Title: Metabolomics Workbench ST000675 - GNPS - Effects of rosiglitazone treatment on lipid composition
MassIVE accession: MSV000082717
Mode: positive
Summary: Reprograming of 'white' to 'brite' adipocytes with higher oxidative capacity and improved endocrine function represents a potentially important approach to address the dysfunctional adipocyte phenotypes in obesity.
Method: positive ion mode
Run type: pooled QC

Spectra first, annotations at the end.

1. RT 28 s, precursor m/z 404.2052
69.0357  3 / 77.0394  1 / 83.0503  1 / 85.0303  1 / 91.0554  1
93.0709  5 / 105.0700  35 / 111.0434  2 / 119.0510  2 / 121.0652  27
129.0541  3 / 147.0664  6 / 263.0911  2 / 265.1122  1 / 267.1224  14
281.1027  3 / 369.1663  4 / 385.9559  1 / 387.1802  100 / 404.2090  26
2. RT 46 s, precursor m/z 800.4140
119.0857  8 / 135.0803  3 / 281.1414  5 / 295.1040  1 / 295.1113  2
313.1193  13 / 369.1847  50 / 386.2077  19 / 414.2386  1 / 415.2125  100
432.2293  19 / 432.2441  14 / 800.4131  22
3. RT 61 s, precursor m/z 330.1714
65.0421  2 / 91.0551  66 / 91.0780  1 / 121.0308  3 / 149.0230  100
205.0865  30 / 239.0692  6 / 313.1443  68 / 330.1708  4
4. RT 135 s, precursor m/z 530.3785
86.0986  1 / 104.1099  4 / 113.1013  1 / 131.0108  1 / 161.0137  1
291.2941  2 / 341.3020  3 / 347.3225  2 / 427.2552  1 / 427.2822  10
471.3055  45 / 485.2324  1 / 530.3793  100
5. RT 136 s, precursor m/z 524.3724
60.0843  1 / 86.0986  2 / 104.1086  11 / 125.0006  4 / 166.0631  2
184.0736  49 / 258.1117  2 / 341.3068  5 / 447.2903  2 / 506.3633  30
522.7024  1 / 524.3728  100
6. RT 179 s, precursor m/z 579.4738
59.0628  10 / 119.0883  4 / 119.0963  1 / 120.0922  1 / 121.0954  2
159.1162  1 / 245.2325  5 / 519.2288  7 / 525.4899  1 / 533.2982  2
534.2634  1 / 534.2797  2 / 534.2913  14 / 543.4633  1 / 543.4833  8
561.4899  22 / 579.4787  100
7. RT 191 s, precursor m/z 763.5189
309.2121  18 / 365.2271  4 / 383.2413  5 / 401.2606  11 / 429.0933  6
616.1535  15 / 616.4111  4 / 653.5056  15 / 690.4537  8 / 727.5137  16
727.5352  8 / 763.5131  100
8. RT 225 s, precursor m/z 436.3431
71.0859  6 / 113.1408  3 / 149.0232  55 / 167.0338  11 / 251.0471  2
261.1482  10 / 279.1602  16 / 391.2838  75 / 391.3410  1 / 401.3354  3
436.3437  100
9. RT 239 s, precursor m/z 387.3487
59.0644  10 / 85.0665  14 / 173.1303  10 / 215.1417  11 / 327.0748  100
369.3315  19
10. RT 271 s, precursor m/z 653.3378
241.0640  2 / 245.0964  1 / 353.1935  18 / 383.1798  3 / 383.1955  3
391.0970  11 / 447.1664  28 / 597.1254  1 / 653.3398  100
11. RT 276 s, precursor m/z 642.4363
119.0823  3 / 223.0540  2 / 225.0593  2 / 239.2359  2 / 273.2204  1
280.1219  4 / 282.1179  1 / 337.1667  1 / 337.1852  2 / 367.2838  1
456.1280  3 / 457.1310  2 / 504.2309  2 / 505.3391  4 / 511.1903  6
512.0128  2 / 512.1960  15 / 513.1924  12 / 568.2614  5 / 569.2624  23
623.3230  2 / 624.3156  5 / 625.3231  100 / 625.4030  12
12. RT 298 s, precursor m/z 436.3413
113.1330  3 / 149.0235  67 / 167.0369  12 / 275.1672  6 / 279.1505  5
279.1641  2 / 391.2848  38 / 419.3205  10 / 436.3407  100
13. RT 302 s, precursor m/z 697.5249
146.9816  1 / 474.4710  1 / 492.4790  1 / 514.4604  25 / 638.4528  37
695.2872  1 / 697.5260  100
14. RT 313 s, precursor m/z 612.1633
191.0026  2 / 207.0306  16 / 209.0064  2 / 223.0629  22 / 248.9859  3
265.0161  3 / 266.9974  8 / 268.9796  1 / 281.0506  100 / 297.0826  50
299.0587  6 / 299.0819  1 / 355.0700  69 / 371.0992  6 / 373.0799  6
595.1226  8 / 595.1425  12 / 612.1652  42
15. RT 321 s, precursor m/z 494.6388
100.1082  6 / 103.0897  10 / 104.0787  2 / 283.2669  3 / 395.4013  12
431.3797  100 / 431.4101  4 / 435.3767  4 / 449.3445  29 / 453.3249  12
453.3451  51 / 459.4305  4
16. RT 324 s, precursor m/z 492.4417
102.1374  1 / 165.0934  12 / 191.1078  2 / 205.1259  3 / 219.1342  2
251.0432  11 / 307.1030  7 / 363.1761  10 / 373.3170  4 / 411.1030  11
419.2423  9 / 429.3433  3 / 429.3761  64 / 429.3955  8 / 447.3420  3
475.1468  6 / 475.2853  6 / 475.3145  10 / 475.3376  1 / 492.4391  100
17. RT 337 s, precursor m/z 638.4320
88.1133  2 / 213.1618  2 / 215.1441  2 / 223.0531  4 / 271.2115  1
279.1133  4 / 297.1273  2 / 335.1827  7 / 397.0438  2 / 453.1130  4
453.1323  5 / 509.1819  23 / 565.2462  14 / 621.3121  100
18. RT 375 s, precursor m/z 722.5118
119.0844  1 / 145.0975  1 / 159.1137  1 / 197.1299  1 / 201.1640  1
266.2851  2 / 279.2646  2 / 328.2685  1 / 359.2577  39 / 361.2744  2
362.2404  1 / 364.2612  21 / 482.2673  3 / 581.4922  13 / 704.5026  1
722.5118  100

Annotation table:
1 (404.2052): Likely formula C22H26O6 ([M+NH4]+, ion C22H30NO6+).
Peak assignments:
  93.0709 C7H9+
  105.0700 C8H9+
  121.0652 C8H9O+
  147.0664 C6H11O4+
  267.1224 C14H19O5+
  387.1802 C22H27O6+ loss of NH3
  404.2090 C22H30NO6+ (precursor)
Ranked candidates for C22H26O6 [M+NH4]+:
  Cc1ccc(C2OC3COC(c4ccc(C)cc4)OC3C(C(O)CO)O2)cc1, p=0.47
  Cc1cccc(C2OC3COC(c4cccc(C)c4)OC3C(C(O)CO)O2)c1, p=0.06
  Cc1ccccc1C1OC2COC(c3ccccc3C)OC2C(C(O)CO)O1, p=0.05
  Cc1ccc(C2OCC(C3OC(c4ccc(C)cc4)OC3C(O)CO)O2)cc1, p=0.04
  none of these, p=0.38
2 (800.4140): No confident match or formula.
3 (330.1714): Benzyl butyl phthalate, CCCCOC(=O)c1ccccc1C(=O)OCc1ccccc1 or a close isomer (C19H20O4, [M+NH4]+). Class: Benzene and substituted derivatives.
Peak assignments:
  91.0551 C7H7+
  149.0230 C8H5O3+
  205.0865 C12H13O3+
  313.1443 C19H21O4+ loss of NH3
  330.1708 C19H24NO4+ (precursor)
Ranked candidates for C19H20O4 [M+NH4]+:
  Benzyl butyl phthalate, CCCCOC(=O)c1ccccc1C(=O)OCc1ccccc1, p=0.99
  none of these, p=0.01
4 (530.3785): No annotation.
5 (524.3724): [M+H]+ of LPC 18:0, C26H54NO7P (rule-based lipid annotation). Branching and the place of the chain on the backbone are not determined.
Peak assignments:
  125.0006 C2H6O4P+
  184.0736 C5H15NO4P+
  341.3068 C21H41O3+
  506.3633 C26H53NO6P+ loss of H2O
  524.3728 C26H55NO7P+ (precursor)
6 (579.4738): No confident match or formula.
7 (763.5189): Unassigned.
8 (436.3431): Likely formula C26H42O4 ([M+NH4]+, ion C26H46NO4+). Class: Benzene and substituted derivatives.
Peak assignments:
  71.0859 C5H11+
  149.0232 C8H5O3+
  167.0338 C8H7O4+
  279.1602 C16H23O4+
  391.2838 C24H39O4+ loss of C2H7N
  436.3437 C26H46NO4+ (precursor)
9 (387.3487): Unknown.
10 (653.3378): No confident match or formula.
11 (642.4363): No annotation.
12 (436.3413): Likely formula C26H42O4 ([M+NH4]+, ion C26H46NO4+). Class: Benzene and substituted derivatives.
Peak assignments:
  113.1330 C8H17+
  149.0235 C8H5O3+
  391.2848 C24H39O4+ loss of C2H7N
  436.3407 C26H46NO4+ (precursor)
13 (697.5249): [M+Na]+ of SM 32:1;O2, C37H75N2O6P.
Peak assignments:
  638.4528 C34H66NNaO6P+ loss of C3H9N
  697.5260 C37H75N2NaO6P+ (precursor)
14 (612.1633): Not annotated.
15 (494.6388): Not annotated.
16 (492.4417): Not annotated.
17 (638.4320): Unknown.
18 (722.5118): Likely formula C41H72NO7P ([M+H]+, ion C41H73NO7P+). Class: Glycerophospholipids.
Peak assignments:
  266.2851 C18H36N+
  359.2577 C23H35O3+
  361.2744 C23H37O3+
  364.2612 C18H39NO4P+
  482.2673 C25H41NO6P+
  722.5118 C41H73NO7P+ (precursor)
